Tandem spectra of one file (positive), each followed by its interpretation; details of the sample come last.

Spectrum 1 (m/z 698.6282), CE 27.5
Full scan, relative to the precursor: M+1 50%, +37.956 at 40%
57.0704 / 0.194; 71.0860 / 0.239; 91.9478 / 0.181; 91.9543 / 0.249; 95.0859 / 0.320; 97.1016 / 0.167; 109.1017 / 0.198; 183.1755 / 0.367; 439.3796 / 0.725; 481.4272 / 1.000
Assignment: triacylglycerol; TG 39:0; C42H80O6; [M+NH4]+. Only the total of carbons and double bonds is known. Observed at 18.0 min.
Peak formulas, by exact mass: 57.0704 = C4H9+; 71.0860 = C5H11+; 95.0859 = C7H11+; 97.1016 = C7H13+; 109.1017 = C8H13+; 183.1755 = C12H23O+; 439.3796 = C27H51O4+; 481.4272 = C30H57O4+

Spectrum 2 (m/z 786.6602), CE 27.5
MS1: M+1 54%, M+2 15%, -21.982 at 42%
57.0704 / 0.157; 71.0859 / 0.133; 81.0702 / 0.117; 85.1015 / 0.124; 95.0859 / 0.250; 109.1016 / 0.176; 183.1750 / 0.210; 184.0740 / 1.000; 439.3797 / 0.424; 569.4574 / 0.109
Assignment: Level 3: TG 46:5 | C49H84O6 | [M+NH4]+. Observed at 18.0 min.
Peak formulas, by exact mass: 57.0704 = C4H9+; 71.0859 = C5H11+; 81.0702 = C6H9+; 85.1015 = C6H13+; 95.0859 = C7H11+; 109.1016 = C8H13+; 183.1750 = C12H23O+; 439.3797 = C27H51O4+; 569.4574 = C37H61O4+

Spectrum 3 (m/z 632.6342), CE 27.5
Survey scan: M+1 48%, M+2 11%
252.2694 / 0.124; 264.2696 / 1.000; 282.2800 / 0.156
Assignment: Cer 18:1;O2/24:0, C42H83NO3, [M+H-H2O]+; ceramide by its class-specific fragments. Observed at 18.0 min.
Peak formulas, by exact mass: 252.2694 = C17H34N+; 264.2696 = C18H34N+; 282.2800 = C18H36NO+

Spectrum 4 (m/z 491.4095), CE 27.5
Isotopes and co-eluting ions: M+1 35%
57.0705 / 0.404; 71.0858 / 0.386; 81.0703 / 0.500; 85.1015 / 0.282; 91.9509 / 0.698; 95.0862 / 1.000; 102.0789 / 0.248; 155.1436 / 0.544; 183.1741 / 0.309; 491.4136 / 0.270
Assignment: The ion is C31H55O4+. Observed at 18.0 min.
Peak formulas, by exact mass: 57.0705 = C4H9+; 71.0858 = C5H11+; 81.0703 = C6H9+; 85.1015 = C6H13+; 95.0862 = C7H11+; 155.1436 = C10H19O+; 183.1741 = C12H23O+; 491.4136 = C31H55O4+ (precursor)

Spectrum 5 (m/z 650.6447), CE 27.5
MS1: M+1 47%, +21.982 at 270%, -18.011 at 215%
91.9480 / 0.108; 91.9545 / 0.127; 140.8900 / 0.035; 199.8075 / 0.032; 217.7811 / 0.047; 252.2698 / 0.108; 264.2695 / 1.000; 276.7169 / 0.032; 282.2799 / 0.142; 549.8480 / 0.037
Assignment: Lipid: Cer 18:1;O2/24:0 (C42H83NO3, [M+H]+). Observed at 18.0 min.
Peak formulas, by exact mass: 252.2698 = C17H34N+; 264.2695 = C18H34N+; 282.2799 = C18H36NO+

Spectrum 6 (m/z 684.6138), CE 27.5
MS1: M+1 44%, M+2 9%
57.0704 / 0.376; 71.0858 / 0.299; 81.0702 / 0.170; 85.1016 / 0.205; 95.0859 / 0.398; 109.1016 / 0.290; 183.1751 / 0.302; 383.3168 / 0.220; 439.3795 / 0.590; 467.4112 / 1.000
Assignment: Level 3: TG 38:0 | C41H78O6 | [M+NH4]+. Sum composition; the individual chains are not resolved. Observed at 18.0 min.
Peak formulas, by exact mass: 57.0704 = C4H9+; 71.0858 = C5H11+; 81.0702 = C6H9+; 85.1016 = C6H13+; 95.0859 = C7H11+; 109.1016 = C8H13+; 183.1751 = C12H23O+; 383.3168 = C23H43O4+; 439.3795 = C27H51O4+; 467.4112 = C29H55O4+

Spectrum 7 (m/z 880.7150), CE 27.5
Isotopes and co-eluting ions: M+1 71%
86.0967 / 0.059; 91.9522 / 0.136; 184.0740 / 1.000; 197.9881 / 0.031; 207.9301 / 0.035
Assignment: Level 3: PC O-44:4 | C52H98NO7P | [M+H]+. Observed at 18.0 min.
Peak formulas, by exact mass: 86.0967 = C5H12N+; 184.0740 = C5H15NO4P+

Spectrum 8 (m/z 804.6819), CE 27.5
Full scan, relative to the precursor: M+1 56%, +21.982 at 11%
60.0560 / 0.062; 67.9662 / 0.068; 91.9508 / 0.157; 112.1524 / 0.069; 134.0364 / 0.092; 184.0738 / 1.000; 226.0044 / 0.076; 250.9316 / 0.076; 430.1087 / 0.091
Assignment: Level 3: PC O-38:0 | C46H94NO7P | [M+H]+. Observed at 18.0 min.
Peak formulas, by exact mass: 184.0738 = C5H15NO4P+

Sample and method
Sample origin: Mus musculus
Acquired on: Thermo Q Exactive Orbitrap
Run details: material: blood plasma; treatment: dimethyl fumarate; medium: linoleic acid-enriched diet; sample source: Plasma; chromatography: Reversed phase; Thermo Acclaim C30 (150 x 2.1mm,3um); diet: LA
Project: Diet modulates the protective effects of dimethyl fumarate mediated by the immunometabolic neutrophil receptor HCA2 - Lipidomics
